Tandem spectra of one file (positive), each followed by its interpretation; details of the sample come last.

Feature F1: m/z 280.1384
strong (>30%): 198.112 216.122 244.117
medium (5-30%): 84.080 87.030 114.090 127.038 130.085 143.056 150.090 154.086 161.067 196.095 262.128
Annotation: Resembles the [M+H]+ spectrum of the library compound (CC(C)(C)C(N)C(=O)OCC(=O)C(O)C(O)C(O)CO, m/z 294.1547); the precursor differs by -CH2. So [M+H]+ of C11H21NO7. The formula is firmer than the structure. Elutes at 17 s.
Peak assignments: m/z 262.128 C11H20NO6+ (H2O lost); m/z 244.117 C11H18NO5+ (2 H2O lost); m/z 216.122 C10H18NO4+ (CH2O2 + H2O lost); m/z 198.112 C10H16NO3+ (CH6O4 lost); m/z 196.095 C10H14NO3+ (CH8O4 lost); m/z 154.086 C8H12NO2+; m/z 150.090 C9H12NO+; m/z 130.085 C6H12NO2+; m/z 114.090 C6H12NO+; m/z 84.080 C5H10N+

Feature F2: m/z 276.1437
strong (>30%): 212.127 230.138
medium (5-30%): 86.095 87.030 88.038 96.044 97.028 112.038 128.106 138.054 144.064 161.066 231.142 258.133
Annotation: The ion is C12H22NO6+. Likely class: Carboxylic acids and derivatives. Estimated probability 1.00. Elutes at 21 s.
Peak assignments: m/z 258.133 C12H20NO5+ (H2O lost); m/z 230.138 C11H20NO4+ (CH2O2 lost); m/z 212.127 C11H18NO3+ (CH2O2 + H2O lost); m/z 144.064 C6H10NO3+; m/z 138.054 C7H8NO2+; m/z 128.106 C7H14NO+; m/z 112.038 C5H6NO2+; m/z 97.028 C5H5O2+; m/z 96.044 C5H6NO+; m/z 88.038 C3H6NO2+; m/z 86.095 C5H12N+

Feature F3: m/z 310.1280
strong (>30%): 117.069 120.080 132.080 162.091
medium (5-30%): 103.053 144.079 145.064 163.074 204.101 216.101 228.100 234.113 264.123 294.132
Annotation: The ion is C15H20NO6+. Estimated probability 0.94. Elutes at 27 s.
Peak assignments: m/z 264.123 C14H18NO4+ (CH2O2 lost); m/z 228.100 C14H14NO2+ (CH6O4 lost); m/z 216.101 C13H14NO2+ (C2H6O4 lost); m/z 204.101 C12H14NO2+; m/z 163.074 C10H11O2+; m/z 162.091 C10H12NO+; m/z 145.064 C10H9O+; m/z 144.079 C10H10N+; m/z 132.080 C9H10N+; m/z 120.080 C8H10N+; m/z 117.069 C9H9+; m/z 103.053 C8H7+

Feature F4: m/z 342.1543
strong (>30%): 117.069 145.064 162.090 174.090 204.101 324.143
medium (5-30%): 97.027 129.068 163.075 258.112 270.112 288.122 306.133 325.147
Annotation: Ion C16H24NO7+, likely [M+H]+ of C16H23NO7; structure open. Estimated probability 0.97. Elutes at 31 s.
Peak assignments: m/z 324.143 C16H22NO6+ (H2O lost); m/z 306.133 C16H20NO5+ (2 H2O lost); m/z 288.122 C16H18NO4+ (3 H2O lost); m/z 270.112 C16H16NO3+ (H8O4 lost); m/z 258.112 C15H16NO3+ (CH8O4 lost); m/z 204.101 C12H14NO2+; m/z 174.090 C11H12NO+; m/z 163.075 C10H11O2+; m/z 162.090 C10H12NO+; m/z 145.064 C10H9O+; m/z 129.068 C10H9+; m/z 117.069 C9H9+; m/z 97.027 C5H5O2+

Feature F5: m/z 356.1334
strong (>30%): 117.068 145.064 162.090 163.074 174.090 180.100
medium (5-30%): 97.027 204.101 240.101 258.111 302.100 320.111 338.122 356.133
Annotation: Ion C16H22NO8+, likely [M+H]+ of C16H21NO8; structure open. Estimated probability 0.95. Elutes at 32 s.
Possible structures for C16H21NO8 [M+H]+ (probability): O=C(O)CC(CNC(=O)C1OC(O)C(O)C(O)C1O)c1ccccc1 (in silico): 0.16; not listed: 0.84
Peak assignments: m/z 356.133 C16H22NO8+ (precursor); m/z 338.122 C16H20NO7+ (H2O lost); m/z 320.111 C16H18NO6+ (2 H2O lost); m/z 302.100 C16H16NO5+ (3 H2O lost); m/z 258.111 C15H16NO3+ (CH6O5 lost); m/z 240.101 C15H14NO2+; m/z 204.101 C12H14NO2+; m/z 180.100 C10H14NO2+; m/z 174.090 C11H12NO+; m/z 163.074 C10H11O2+; m/z 162.090 C10H12NO+; m/z 145.064 C10H9O+; m/z 117.068 C9H9+; m/z 97.027 C5H5O2+

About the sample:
Organism: Homo sapiens
Instrument: maXis
Preparation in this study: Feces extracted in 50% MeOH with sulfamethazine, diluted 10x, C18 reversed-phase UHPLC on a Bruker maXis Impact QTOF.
This injection: method: C18 RP-UHPLC, Bruker maXis Impact; extract: 50% methanol; clinical group: HIV infection with opioid and methamphetamine addiction; material: feces; treatment: no buffer
Title: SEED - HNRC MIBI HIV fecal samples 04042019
Tags: CMI, SEED, HIV, fecal, Human
MassIVE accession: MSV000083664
